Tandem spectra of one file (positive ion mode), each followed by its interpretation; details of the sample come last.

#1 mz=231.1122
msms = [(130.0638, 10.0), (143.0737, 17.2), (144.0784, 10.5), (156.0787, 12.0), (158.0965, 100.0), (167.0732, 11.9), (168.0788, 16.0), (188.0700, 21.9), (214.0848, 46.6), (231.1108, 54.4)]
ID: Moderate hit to Tetrahydroharman-3-carboxylic acid, CC1NC(C(=O)O)Cc2c1[nH]c1ccccc21; C13H14N2O2 as [M+H]+. The formula is firmer than the structure. (Alkaloids and derivatives / Harmala alkaloids). RT = 1.7 min

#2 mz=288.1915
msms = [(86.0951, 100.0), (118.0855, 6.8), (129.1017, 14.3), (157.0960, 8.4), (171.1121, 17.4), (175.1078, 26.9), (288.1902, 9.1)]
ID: Likely formula C13H25N3O4 ([M+H]+, ion C13H26N3O4+). RT = 2.1 min.
Ranked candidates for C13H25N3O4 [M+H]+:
- Gly-Val-Leu, CC(C)CC(NC(=O)C(NC(=O)CN)C(C)C)C(=O)O: 0.10
- Gly-Leu-Val, CC(C)CC(NC(=O)CN)C(=O)NC(C(=O)O)C(C)C: 0.08
- Leu-Gly-Val, CC(C)CC(N)C(=O)NCC(=O)NC(C(=O)O)C(C)C: 0.07
- Gly-Ile-Val, CCC(C)C(NC(=O)CN)C(=O)NC(C(=O)O)C(C)C: 0.06
- Gly-Val-Ile, CCC(C)C(NC(=O)C(NC(=O)CN)C(C)C)C(=O)O: 0.05
- something else: 0.64

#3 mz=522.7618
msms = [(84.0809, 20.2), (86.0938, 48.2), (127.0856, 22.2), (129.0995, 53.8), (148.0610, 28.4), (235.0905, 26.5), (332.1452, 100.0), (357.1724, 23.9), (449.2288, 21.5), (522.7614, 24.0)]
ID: Not annotated. RT = 2.1 min

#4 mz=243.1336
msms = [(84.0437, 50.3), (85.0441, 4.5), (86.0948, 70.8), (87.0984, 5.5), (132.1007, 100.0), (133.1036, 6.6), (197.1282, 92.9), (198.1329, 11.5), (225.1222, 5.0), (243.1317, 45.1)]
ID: Ion formula C11H19N2O4+; adduct and structure open. Likely class: Carboxylic acids and derivatives. RT = 2.3 min.
Ranked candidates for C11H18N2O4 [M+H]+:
- Pyroglutamylleucine, CC(C)CC(NC(=O)C1CCC(=O)N1)C(=O)O: 0.22
- CC(C)CC1NC(=O)C(CCC(=O)O)NC1=O: 0.06
- PyroglutamylIsoleucine, CCC(C)C(NC(=O)C1CCC(=O)N1)C(=O)O: 0.03
- something else: 0.69

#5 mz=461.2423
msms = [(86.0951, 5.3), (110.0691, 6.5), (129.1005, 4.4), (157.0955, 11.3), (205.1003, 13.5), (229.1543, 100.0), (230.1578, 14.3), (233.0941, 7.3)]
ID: Ion formula C20H37N4O6S+; adduct and structure open. Likely class: Carboxylic acids and derivatives. RT = 2.5 min

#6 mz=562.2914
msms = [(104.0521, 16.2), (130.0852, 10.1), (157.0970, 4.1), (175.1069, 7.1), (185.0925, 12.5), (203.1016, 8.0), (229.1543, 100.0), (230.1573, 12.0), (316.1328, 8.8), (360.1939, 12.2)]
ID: Likely formula C24H43N5O8S ([M+H]+, ion C24H44N5O8S+). RT = 2.5 min

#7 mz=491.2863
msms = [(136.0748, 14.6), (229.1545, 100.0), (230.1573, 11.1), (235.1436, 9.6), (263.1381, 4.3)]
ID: Ion formula C25H39N4O6+; adduct and structure open. Likely class: Carboxylic acids and derivatives. RT = 2.5 min

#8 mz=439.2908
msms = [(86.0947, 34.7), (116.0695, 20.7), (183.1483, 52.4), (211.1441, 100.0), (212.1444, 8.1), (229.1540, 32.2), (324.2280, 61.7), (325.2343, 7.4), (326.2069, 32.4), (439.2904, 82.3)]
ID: Likely formula C22H38N4O5 ([M+H]+, ion C22H39N4O5+). Likely class: Polypeptides. RT = 2.6 min.
Ranked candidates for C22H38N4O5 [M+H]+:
- CC(C)CC(N)C(=O)N1CCCC1C(=O)NC(CC(C)C)C(=O)N1CCCC1C(=O)O (in silico): 0.07
- CCC(C)C(N)C(=O)N1CCCC1C(=O)NC(CC(C)C)C(=O)N1CCCC1C(=O)O (in silico): 0.04
- CCC(C)C(NC(=O)C1CCCN1C(=O)C(N)CC(C)C)C(=O)N1CCCC1C(=O)O (in silico): 0.03
- something else: 0.86

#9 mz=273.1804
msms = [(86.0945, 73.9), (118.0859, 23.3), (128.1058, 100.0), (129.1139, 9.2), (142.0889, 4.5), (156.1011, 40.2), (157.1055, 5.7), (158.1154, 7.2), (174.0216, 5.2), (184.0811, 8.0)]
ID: Likely formula C13H24N2O4 ([M+H]+, ion C13H25N2O4+). Likely class: Carboxylic acids and derivatives. RT = 2.6 min.
Ranked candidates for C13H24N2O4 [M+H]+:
- CC(=O)NC(CC(C)C)C(=O)NC(C(=O)O)C(C)C: 0.15
- something else: 0.85

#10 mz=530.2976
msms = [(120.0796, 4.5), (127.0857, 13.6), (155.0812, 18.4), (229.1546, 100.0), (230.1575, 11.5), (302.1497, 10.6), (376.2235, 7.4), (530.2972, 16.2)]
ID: Likely formula C27H39N5O6 ([M+H]+, ion C27H40N5O6+). Likely class: Polypeptides. RT = 2.7 min.
Ranked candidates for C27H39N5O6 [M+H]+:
- CCC(C)C(NC(=O)C1CCCN1C(=O)C(Cc1ccccc1)NC(=O)C1CCCN1C(=O)CN)C(=O)O: 0.49
- CC(C)CC(NC(=O)C1CCCN1C(=O)C(Cc1ccccc1)NC(=O)C1CCCN1C(=O)CN)C(=O)O: 0.21
- something else: 0.30

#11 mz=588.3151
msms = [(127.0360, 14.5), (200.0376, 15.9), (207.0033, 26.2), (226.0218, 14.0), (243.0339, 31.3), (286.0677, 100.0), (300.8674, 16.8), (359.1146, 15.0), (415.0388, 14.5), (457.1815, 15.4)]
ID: Unassigned. RT = 3.9 min

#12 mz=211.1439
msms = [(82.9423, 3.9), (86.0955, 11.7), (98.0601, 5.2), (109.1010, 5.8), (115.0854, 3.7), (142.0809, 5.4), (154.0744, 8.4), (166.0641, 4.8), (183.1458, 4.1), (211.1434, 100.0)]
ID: Likely formula C11H18N2O2 ([M+H]+, ion C11H19N2O2+). Likely class: Carboxylic acids and derivatives. RT = 8.9 min.
Ranked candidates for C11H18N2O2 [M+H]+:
- Cyclo(proline-leucine), CC(C)CC1NC(=O)C2CCCN2C1=O: 0.26
- CCCCC1NC(=O)C2CCCN2C1=O: 0.04
- something else: 0.70

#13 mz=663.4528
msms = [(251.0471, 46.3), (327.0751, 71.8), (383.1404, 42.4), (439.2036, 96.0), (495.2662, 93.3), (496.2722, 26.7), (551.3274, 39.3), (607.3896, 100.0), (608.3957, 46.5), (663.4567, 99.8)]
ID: C42H63O4P, [M+H]+: Tris(2,4-di-tert-butylphenyl)phosphate or an isomer (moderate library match). CC(C)(C)c1ccc(OP(=O)(Oc2ccc(C(C)(C)C)cc2C(C)(C)C)Oc2ccc(C(C)(C)C)cc2C(C)(C)C)c(C(C)(C)C)c1. Compound class: Organic phosphoric acids and derivatives. RT = 9.6 min

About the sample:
Organism listed for the study: Homo sapiens
Instrument: maXis
Sample: material: culture supernatant; medium: reinforced clostridial medium; method: C18 reverse phase, positive ESI, maXis Impact HD; strain: Clostridiales bacterium Strain 3 1 39B/D5; extract: SPE, 100% methanol elution; setting: anaerobic
Data set: HMP cultures full set
